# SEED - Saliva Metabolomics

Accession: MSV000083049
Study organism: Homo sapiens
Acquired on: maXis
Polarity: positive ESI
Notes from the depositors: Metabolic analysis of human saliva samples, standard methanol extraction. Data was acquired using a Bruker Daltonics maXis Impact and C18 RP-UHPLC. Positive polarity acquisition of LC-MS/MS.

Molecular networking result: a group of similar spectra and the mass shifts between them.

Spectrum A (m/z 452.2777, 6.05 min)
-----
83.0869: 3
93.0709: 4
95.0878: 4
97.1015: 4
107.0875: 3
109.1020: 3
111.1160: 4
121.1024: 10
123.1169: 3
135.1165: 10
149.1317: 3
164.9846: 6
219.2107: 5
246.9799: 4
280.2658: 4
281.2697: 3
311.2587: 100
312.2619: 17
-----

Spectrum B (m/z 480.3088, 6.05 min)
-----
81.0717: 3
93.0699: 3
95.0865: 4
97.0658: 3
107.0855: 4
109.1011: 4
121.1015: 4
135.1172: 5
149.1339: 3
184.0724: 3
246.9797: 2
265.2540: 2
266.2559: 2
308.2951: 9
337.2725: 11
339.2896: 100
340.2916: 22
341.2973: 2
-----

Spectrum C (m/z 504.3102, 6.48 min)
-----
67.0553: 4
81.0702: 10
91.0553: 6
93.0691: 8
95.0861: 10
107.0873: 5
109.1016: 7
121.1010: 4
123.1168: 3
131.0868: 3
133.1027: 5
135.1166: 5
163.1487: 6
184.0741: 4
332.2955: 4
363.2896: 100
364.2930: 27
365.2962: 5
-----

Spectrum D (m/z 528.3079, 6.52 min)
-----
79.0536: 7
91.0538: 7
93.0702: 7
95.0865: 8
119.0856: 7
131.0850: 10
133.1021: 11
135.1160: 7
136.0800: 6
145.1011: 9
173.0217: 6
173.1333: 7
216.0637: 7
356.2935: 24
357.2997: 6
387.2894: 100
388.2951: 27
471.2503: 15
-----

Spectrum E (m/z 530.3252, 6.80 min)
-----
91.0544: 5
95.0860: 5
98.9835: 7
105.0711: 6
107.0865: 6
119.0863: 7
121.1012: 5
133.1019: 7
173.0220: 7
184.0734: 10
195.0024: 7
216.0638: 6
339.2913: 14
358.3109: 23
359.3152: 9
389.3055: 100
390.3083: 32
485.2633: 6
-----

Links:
B = A +C2H4 (28.0311)
C = B +C2 (24.0013)
E = B +C4H2 (50.0164)
D = A +C6H4 (76.0301)

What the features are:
B: Fragments: 339.2896 C21H39O3+, 337.2725 C21H37O3+, 308.2951 C20H38NO+. Lipid: LPE 18:1 (C23H46NO7P, [M+H]+). Double-bond position and branching are not determined.
A: [M+H]+ of LPE 16:1, C21H42NO7P (rule-based lipid annotation). The chain is known only by its carbons and double bonds.
C: LPE 20:3, C25H46NO7P, [M+H]+; lysophosphatidylethanolamine by its class-specific fragments. The chain is known only by its carbons and double bonds.
E: Fragments: 389.3055 C25H41O3+, 358.3109 C24H40NO+. Ion formula C27H49NO7P+; adduct and structure open.
D: lysophosphatidylethanolamine; LPE 22:5; C27H46NO7P; [M+H]+.
